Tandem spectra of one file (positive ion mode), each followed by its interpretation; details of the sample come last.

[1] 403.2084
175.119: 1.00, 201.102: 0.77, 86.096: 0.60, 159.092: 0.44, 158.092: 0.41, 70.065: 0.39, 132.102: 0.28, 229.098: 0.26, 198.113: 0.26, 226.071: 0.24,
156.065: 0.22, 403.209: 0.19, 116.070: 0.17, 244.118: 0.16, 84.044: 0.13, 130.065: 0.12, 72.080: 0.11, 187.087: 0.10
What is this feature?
Likely formula C19H26N6O4 ([M+H]+, ion C19H27N6O4+). Likely class: Carboxylic acids and derivatives. Confidence 1.00. Retention time: 3.3 min.
Peaks: 70.065: C4H8N+; 72.080: C4H10N+; 84.044: C4H6NO+; 86.096: C5H12N+; 116.070: C5H10NO2+; 130.065: C9H8N+; 132.102: C6H14NO2+; 156.065: C7H10NO3+; 158.092: C6H12N3O2+; 159.092: C10H11N2+; 175.119: C6H15N4O2+; 187.087: C11H11N2O+; 198.113: C10H16NO3+; 201.102: C12H13N2O+; 226.071: C11H8N5O+; 229.098: C13H13N2O2+; 244.118: C12H14N5O+; 403.209: C19H27N6O4+ (precursor)

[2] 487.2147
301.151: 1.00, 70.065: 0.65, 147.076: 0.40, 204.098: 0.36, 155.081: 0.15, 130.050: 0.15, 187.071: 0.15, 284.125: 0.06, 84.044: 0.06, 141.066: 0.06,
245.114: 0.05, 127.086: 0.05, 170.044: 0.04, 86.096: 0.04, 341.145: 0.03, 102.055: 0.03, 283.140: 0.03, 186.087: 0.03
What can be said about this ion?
Likely formula C19H30N6O9 ([M+H]+, ion C19H31N6O9+). Confidence 0.99. Retention time: 3.3 min.
Possible structures for C19H30N6O9 [M+H]+ (probability): NCC(=O)NC(CCC(=O)O)C(=O)N1CCCC1C(=O)NCC(=O)NC(CCC(N)=O)C(=O)O (in silico) (0.10); something else (0.90)
Peaks: 70.065: C4H8N+; 84.044: C4H6NO+; 127.086: C6H11N2O+; 130.050: C5H8NO3+; 141.066: C6H9N2O2+; 147.076: C5H11N2O3+; 155.081: C7H11N2O2+; 187.071: C7H11N2O4+; 204.098: C7H14N3O4+; 301.151: C12H21N4O5+

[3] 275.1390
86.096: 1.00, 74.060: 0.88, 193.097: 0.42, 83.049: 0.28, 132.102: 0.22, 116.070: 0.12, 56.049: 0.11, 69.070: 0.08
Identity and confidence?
Ion formula C15H19N2O3+; adduct and structure open. Confidence 0.97. Retention time: 3.3 min.
Peaks: 56.049: C3H6N+; 69.070: C5H9+; 74.060: C3H8NO+; 83.049: C5H7O+; 86.096: C5H12N+; 116.070: C5H10NO2+; 132.102: C6H14NO2+; 193.097: C10H13N2O2+

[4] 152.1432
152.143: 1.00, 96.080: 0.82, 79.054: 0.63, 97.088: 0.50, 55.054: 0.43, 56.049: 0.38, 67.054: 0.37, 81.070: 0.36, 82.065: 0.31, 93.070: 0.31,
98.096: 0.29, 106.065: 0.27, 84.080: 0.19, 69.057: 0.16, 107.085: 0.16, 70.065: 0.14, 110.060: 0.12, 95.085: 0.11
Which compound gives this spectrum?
Ion formula C10H18N+; adduct and structure open. Confidence 1.00. Retention time: 3.6 min.
Peaks: 55.054: C4H7+; 56.049: C3H6N+; 67.054: C5H7+; 70.065: C4H8N+; 79.054: C6H7+; 81.070: C6H9+; 82.065: C5H8N+; 84.080: C5H10N+; 93.070: C7H9+; 95.085: C7H11+; 96.080: C6H10N+; 98.096: C6H12N+; 107.085: C8H11+; 152.143: C10H18N+ (precursor)

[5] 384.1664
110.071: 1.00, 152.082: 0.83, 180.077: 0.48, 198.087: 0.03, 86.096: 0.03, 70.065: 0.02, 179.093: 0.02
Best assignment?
Likely formula C19H21N5O4 ([M+H]+, ion C19H22N5O4+). Likely class: Carboxylic acids and derivatives. Confidence 1.00. Retention time: 3.4 min.
Possible structures for C19H21N5O4 [M+H]+ (probability): CC(=O)NC(Cc1cnc[nH]1)C(=O)NC(Cc1c[nH]c2ccccc12)C(=O)O (in silico) (0.21); something else (0.79)
Peaks: 110.071: C5H8N3+; 152.082: C7H10N3O+; 180.077: C8H10N3O2+

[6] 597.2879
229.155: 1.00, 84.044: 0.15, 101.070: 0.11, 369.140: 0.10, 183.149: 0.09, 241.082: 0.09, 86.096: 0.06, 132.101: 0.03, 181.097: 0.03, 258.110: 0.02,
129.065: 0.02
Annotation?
Likely formula C26H40N6O10 ([M+H]+, ion C26H41N6O10+). Confidence 0.96. Retention time: 3.3 min.
Possible structures for C26H40N6O10 [M+H]+ (probability): CCC(C)C(NC(=O)C1CCCN1C(=O)C(CCC(N)=O)NC(=O)C(CCC(=O)O)NC(=O)C1CCC(=O)N1)C(=O)O (in silico) (0.11); CC(C)CC(NC(=O)C1CCCN1C(=O)C(CCC(N)=O)NC(=O)C(CCC(=O)O)NC(=O)C1CCC(=O)N1)C(=O)O (in silico) (0.03); something else (0.86)
Peaks: 84.044: C4H6NO+; 86.096: C5H12N+; 101.070: C4H9N2O+; 183.149: C10H19N2O+; 229.155: C11H21N2O3+; 369.140: C15H21N4O7+

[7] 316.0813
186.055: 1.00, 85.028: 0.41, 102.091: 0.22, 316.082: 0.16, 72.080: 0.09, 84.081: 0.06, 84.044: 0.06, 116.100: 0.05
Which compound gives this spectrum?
Level 4: C16H13NO6 | [M+H]+. Retention time: 3.3 min.
Peaks: 84.044: C4H6NO+; 85.028: C4H5O2+; 186.055: C11H8NO2+; 316.082: C16H14NO6+ (precursor)

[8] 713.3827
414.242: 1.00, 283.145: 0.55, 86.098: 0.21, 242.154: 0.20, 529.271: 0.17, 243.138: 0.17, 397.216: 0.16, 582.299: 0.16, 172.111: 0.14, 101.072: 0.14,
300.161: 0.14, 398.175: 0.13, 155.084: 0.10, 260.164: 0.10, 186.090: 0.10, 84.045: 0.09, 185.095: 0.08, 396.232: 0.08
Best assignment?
Unknown. Retention time: 3.5 min.

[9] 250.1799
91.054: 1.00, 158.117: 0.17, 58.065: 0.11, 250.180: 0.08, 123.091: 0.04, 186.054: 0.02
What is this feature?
Likely formula C15H24NO2 ([M]+, ion C15H24NO2+). Likely class: Benzene and substituted derivatives. Confidence 0.91. Retention time: 3.3 min.
Possible structures for C15H24NO2 [M]+ (probability): C[N+](C)(CCCCCC(=O)O)Cc1ccccc1 (in silico) (0.23); something else (0.77)
Peaks: 58.065: C3H8N+; 91.054: C7H7+; 158.117: C8H16NO2+; 250.180: C15H24NO2+ (precursor)

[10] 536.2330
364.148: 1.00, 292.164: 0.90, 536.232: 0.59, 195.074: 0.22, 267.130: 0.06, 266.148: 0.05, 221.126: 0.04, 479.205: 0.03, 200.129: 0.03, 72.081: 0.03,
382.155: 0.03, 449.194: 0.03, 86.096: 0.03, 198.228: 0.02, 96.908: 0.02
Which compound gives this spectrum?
Unassigned. Retention time: 3.4 min.

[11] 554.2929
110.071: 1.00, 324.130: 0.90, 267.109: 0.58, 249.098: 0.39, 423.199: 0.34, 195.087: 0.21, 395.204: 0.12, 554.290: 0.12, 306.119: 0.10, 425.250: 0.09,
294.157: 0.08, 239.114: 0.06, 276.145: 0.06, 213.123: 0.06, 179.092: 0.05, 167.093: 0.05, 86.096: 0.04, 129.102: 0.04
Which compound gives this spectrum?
No confident match or formula. Retention time: 3.5 min.

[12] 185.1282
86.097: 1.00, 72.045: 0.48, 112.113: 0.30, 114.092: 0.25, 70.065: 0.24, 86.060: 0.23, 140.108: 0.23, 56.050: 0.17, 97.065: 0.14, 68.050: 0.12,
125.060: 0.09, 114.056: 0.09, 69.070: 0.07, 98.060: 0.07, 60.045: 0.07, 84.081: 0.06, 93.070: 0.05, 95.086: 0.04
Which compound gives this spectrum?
Ion formula C9H17N2O2+; adduct and structure open. May be an in-source fragment. Confidence 0.98. Retention time: 3.3 min.
Peaks: 56.050: C3H6N+; 60.045: C2H6NO+; 68.050: C4H6N+; 69.070: C5H9+; 70.065: C4H8N+; 72.045: C3H6NO+; 84.081: C5H10N+; 86.060: C4H8NO+; 86.097: C5H12N+; 93.070: C7H9+; 95.086: C7H11+; 97.065: C6H9O+; 98.060: C5H8NO+; 112.113: C7H14N+; 114.056: C5H8NO2+; 114.092: C6H12NO+; 125.060: C7H9O2+

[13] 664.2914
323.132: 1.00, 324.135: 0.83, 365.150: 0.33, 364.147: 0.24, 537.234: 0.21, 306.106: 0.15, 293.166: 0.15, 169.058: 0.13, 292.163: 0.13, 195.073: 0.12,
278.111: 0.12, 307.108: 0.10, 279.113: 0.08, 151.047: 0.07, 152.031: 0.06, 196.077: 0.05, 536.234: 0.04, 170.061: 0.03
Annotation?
Not annotated. Retention time: 3.3 min.

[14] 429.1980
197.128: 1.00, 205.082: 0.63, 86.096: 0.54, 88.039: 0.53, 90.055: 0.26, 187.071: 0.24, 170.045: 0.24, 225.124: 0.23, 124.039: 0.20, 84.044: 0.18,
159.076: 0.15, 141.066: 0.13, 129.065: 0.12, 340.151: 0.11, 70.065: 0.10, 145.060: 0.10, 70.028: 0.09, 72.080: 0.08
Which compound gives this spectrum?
Likely formula C18H28N4O8 ([M+H]+, ion C18H29N4O8+). Likely class: Polypeptides. Confidence 0.99. Retention time: 3.3 min.
Peaks: 70.028: C3H4NO+; 70.065: C4H8N+; 72.080: C4H10N+; 84.044: C4H6NO+; 86.096: C5H12N+; 88.039: C3H6NO2+; 90.055: C3H8NO2+; 124.039: C6H6NO2+; 129.065: C5H9N2O2+; 141.066: C6H9N2O2+; 145.060: C5H9N2O3+; 159.076: C6H11N2O3+; 170.045: C7H8NO4+; 187.071: C7H11N2O4+; 197.128: C10H17N2O2+; 205.082: C7H13N2O5+; 225.124: C11H17N2O3+; 340.151: C15H22N3O6+

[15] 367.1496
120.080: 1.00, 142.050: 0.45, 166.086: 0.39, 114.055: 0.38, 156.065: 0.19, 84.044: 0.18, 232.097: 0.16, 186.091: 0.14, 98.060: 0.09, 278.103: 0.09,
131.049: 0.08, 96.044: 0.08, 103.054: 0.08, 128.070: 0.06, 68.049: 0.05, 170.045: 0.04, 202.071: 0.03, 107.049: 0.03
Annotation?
Likely formula C17H22N2O7 ([M+H]+, ion C17H23N2O7+). Likely class: Carboxylic acids and derivatives. Confidence 0.96. Retention time: 3.4 min.
Possible structures for C17H22N2O7 [M+H]+ (probability): COCC(=O)NC(CCC(=O)NC(Cc1ccccc1)C(=O)O)C(=O)O (in silico) (0.13); something else (0.87)
Peaks: 68.049: C4H6N+; 84.044: C4H6NO+; 96.044: C5H6NO+; 98.060: C5H8NO+; 103.054: C8H7+; 114.055: C5H8NO2+; 120.080: C8H10N+; 128.070: C6H10NO2+; 131.049: C9H7O+; 142.050: C6H8NO3+; 156.065: C7H10NO3+; 166.086: C9H12NO2+; 170.045: C7H8NO4+; 186.091: C12H12NO+; 232.097: C13H14NO3+

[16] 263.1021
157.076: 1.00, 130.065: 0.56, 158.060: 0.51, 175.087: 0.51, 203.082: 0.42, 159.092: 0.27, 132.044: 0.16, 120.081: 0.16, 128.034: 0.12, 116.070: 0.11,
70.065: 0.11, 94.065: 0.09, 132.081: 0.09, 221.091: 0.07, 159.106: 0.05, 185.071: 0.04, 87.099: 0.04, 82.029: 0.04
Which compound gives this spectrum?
Likely formula C13H14N2O4 ([M+H]+, ion C13H15N2O4+). Likely class: Indoles and derivatives. Confidence 0.98. Retention time: 3.3 min.
Possible structures for C13H14N2O4 [M+H]+ (probability): CC(=O)N1C(C(=O)O)CC2(O)c3ccccc3NC12 (0.33); 2-acetamido-3-(2-oxo-1,3-dihydroindol-3-yl)propanoic acid, CC(=O)NC(CC1C(=O)Nc2ccccc21)C(=O)O (0.03); CC(=O)N1c2ccccc2C2(O)CC(C(=O)O)NC12 (in silico) (0.03); something else (0.61)
Peaks: 70.065: C4H8N+; 94.065: C6H8N+; 116.070: C5H10NO2+; 120.081: C8H10N+; 128.034: C5H6NO3+; 130.065: C9H8N+; 132.044: C8H6NO+; 132.081: C9H10N+; 157.076: C10H9N2+; 158.060: C10H8NO+; 159.092: C10H11N2+; 175.087: C10H11N2O+; 185.071: C11H9N2O+; 203.082: C11H11N2O2+; 221.091: C11H13N2O3+

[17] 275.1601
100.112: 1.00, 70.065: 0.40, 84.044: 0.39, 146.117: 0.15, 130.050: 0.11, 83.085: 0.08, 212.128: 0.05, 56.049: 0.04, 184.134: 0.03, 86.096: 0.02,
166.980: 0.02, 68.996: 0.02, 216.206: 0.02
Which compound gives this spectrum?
Likely formula C12H22N2O5 ([M+H]+, ion C12H23N2O5+). Likely class: Carboxylic acids and derivatives. Confidence 0.95. Retention time: 3.4 min.
Possible structures for C12H22N2O5 [M+H]+ (probability): CCCCCC(NC(=O)CCC(N)C(=O)O)C(=O)O (in silico) (0.11); something else (0.89)
Peaks: 56.049: C3H6N+; 70.065: C4H8N+; 83.085: C6H11+; 84.044: C4H6NO+; 100.112: C6H14N+; 130.050: C5H8NO3+; 146.117: C7H16NO2+; 212.128: C11H18NO3+

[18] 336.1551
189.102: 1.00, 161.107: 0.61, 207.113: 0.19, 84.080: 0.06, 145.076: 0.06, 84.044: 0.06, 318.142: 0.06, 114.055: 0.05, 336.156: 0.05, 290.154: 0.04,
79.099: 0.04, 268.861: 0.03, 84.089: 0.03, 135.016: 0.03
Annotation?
Likely formula C16H21N3O5 ([M+H]+, ion C16H22N3O5+). Confidence 0.73. Retention time: 3.3 min.
Peaks: 84.044: C4H6NO+; 84.080: C5H10N+; 114.055: C5H8NO2+; 145.076: C9H9N2+; 161.107: C10H13N2+; 189.102: C11H13N2O+; 207.113: C11H15N2O2+; 336.156: C16H22N3O5+ (precursor)

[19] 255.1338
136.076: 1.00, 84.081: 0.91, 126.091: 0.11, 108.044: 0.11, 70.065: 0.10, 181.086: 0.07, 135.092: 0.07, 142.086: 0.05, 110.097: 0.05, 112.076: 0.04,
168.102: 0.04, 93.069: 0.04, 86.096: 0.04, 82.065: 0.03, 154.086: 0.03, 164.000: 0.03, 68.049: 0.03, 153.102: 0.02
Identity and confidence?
Best ion formula, uncertain: C12H19N2O4+. Confidence 0.87. Retention time: 3.6 min.
Peaks: 70.065: C4H8N+; 84.081: C5H10N+; 108.044: C6H6NO+; 110.097: C7H12N+; 112.076: C6H10NO+; 126.091: C7H12NO+; 135.092: C8H11N2+; 136.076: C8H10NO+; 142.086: C7H12NO2+; 181.086: C10H13O3+

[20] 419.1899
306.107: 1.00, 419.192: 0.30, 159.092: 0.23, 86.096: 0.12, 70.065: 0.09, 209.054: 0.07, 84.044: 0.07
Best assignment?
Likely formula C18H28N4O6 ([M+Na]+, ion C18H28N4NaO6+). Confidence 0.96. Retention time: 3.6 min.
Possible structures for C18H28N4O6 [M+Na]+ (probability): CCC(C)C(NC(=O)C1CCCN1C(=O)CNC(=O)C1CCC(=O)N1)C(=O)O (in silico) (0.10); CC(C)CC(NC(=O)C1CCCN1C(=O)CNC(=O)C1CCC(=O)N1)C(=O)O (in silico) (0.04); something else (0.86)
Peaks: 70.065: C4H8N+; 84.044: C4H6NO+; 86.096: C5H12N+; 159.092: C10H11N2+; 419.192: C18H28N4NaO6+ (precursor)

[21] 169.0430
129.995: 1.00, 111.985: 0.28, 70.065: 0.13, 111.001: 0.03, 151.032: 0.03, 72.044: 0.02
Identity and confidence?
No confident match or formula. Retention time: 3.7 min.

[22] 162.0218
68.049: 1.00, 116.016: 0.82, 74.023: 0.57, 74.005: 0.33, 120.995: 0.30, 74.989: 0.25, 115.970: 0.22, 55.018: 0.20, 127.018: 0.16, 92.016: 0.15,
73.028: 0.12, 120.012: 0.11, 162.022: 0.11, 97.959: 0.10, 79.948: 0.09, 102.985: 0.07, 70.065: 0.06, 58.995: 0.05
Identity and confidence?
Ion formula C5H8NO3S+; adduct and structure open. Likely class: Carboxylic acids and derivatives. Confidence 0.99. Retention time: 3.5 min.
Peaks: 55.018: C3H3O+; 58.995: C2H3S+; 68.049: C4H6N+; 70.065: C4H8N+; 73.028: C3H5O2+; 74.005: C2H4NS+; 74.023: C2H4NO2+; 74.989: C2H3OS+; 92.016: C2H6NOS+; 102.985: C3H3O2S+; 116.016: C4H6NOS+; 120.012: C3H6NO2S+; 120.995: C3H5O3S+; 162.022: C5H8NO3S+ (precursor)

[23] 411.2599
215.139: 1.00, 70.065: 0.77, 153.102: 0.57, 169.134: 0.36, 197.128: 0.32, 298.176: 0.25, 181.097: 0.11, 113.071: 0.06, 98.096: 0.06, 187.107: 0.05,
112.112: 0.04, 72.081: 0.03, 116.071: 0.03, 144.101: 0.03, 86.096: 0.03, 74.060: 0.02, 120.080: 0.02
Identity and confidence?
Likely formula C20H34N4O5 ([M+H]+, ion C20H35N4O5+). Likely class: Polypeptides. Confidence 0.98. Retention time: 3.6 min.
Peaks: 70.065: C4H8N+; 98.096: C6H12N+; 112.112: C7H14N+; 113.071: C5H9N2O+; 153.102: C8H13N2O+; 169.134: C9H17N2O+; 181.097: C9H13N2O2+; 187.107: C8H15N2O3+; 197.128: C10H17N2O2+; 215.139: C10H19N2O3+; 298.176: C14H24N3O4+

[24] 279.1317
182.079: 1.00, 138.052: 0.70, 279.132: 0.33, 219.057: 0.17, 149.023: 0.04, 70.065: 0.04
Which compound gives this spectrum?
Likely formula C12H20N2O4 ([M+Na]+, ion C12H20N2NaO4+). Confidence 0.99. Retention time: 3.4 min.
Possible structures for C12H20N2O4 [M+Na]+ (probability): CC(=O)NC(C(=O)N1CCCC1C(=O)O)C(C)C (0.26); something else (0.74)
Peaks: 138.052: C5H9NNaO2+; 182.079: C7H13NNaO3+; 279.132: C12H20N2NaO4+ (precursor)

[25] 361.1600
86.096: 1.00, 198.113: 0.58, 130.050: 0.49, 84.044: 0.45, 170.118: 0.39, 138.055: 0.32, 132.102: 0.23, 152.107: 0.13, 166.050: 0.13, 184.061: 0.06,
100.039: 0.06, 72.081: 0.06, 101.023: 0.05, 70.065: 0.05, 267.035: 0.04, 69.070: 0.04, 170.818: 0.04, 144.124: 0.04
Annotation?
Likely formula C15H24N2O8 ([M+H]+, ion C15H25N2O8+). Confidence 0.93. Retention time: 3.5 min.
Possible structures for C15H24N2O8 [M+H]+ (probability): CC(C)CC(NC(=O)CCC(NC(=O)CCC(=O)O)C(=O)O)C(=O)O (in silico) (0.08); CCC(C)C(NC(=O)CCC(NC(=O)CCC(=O)O)C(=O)O)C(=O)O (in silico) (0.03); something else (0.89)
Peaks: 69.070: C5H9+; 70.065: C4H8N+; 72.081: C4H10N+; 84.044: C4H6NO+; 86.096: C5H12N+; 100.039: C4H6NO2+; 101.023: C4H5O3+; 130.050: C5H8NO3+; 132.102: C6H14NO2+; 138.055: C7H8NO2+; 152.107: C9H14NO+; 166.050: C8H8NO3+; 170.118: C9H16NO2+; 184.061: C8H10NO4+; 198.113: C10H16NO3+

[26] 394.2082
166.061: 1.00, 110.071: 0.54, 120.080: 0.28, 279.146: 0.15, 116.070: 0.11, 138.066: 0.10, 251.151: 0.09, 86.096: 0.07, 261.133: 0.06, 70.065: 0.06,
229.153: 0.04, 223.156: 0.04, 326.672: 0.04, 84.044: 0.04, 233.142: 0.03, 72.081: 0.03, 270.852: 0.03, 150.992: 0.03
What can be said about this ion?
Likely formula C18H27N5O5 ([M+H]+, ion C18H28N5O5+). Likely class: Carboxylic acids and derivatives. Confidence 0.98. Retention time: 3.4 min.
Possible structures for C18H27N5O5 [M+H]+ (probability): CC(C)CC(NC(=O)C(Cc1cnc[nH]1)NC=O)C(=O)N1CCCC1C(=O)O (in silico) (0.07); CCC(C)C(NC=O)C(=O)NC(Cc1cnc[nH]1)C(=O)N1CCCC1C(=O)O (in silico) (0.03); something else (0.90)
Peaks: 70.065: C4H8N+; 86.096: C5H12N+; 110.071: C5H8N3+; 116.070: C5H10NO2+; 120.080: C8H10N+; 138.066: C6H8N3O+; 166.061: C7H8N3O2+; 261.133: C13H17N4O2+; 279.146: C15H21NO4+•

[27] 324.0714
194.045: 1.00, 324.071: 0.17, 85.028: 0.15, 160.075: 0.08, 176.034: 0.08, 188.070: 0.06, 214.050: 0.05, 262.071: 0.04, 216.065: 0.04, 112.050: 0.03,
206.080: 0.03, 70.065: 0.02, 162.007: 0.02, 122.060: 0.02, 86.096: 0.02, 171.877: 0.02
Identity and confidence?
Ion formula C14H14NO8+; adduct and structure open. Confidence 0.97. Retention time: 3.4 min.
Peaks: 85.028: C4H5O2+; 160.075: C10H10NO+; 176.034: C9H6NO3+; 188.070: C11H10NO2+; 194.045: C9H8NO4+; 214.050: C12H8NO3+; 216.065: C12H10NO3+; 262.071: C13H12NO5+; 324.071: C14H14NO8+ (precursor)

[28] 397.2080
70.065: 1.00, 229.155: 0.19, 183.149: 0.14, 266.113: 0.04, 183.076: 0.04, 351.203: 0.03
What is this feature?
Likely formula C18H28N4O6 ([M+H]+, ion C18H29N4O6+). Likely class: Polypeptides. Confidence 0.91. Retention time: 3.6 min.
Possible structures for C18H28N4O6 [M+H]+ (probability): CCC(C)C(NC(=O)C1CCCN1C(=O)CNC(=O)C1CCC(=O)N1)C(=O)O (in silico) (0.11); CC(C)CC(NC(=O)C1CCCN1C(=O)CNC(=O)C1CCC(=O)N1)C(=O)O (in silico) (0.03); something else (0.86)
Peaks: 70.065: C4H8N+; 183.149: C10H19N2O+; 229.155: C11H21N2O3+; 266.113: C12H16N3O4+

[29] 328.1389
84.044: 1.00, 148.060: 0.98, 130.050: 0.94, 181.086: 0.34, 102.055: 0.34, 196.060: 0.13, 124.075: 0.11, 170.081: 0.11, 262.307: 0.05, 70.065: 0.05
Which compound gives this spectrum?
Ion formula C15H22NO7+; adduct and structure open. Likely class: Carboxylic acids and derivatives. Confidence 0.95. Retention time: 3.4 min.
Peaks: 70.065: C4H8N+; 84.044: C4H6NO+; 102.055: C4H8NO2+; 124.075: C7H10NO+; 130.050: C5H8NO3+; 148.060: C5H10NO4+; 170.081: C8H12NO3+; 181.086: C10H13O3+; 196.060: C9H10NO4+

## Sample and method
Source: Amycolatopsis japonicum
Mass spectrometer: Orbitrap ID-X
Preparation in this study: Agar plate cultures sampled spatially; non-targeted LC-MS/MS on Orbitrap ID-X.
Setting: agar plate
Dataset: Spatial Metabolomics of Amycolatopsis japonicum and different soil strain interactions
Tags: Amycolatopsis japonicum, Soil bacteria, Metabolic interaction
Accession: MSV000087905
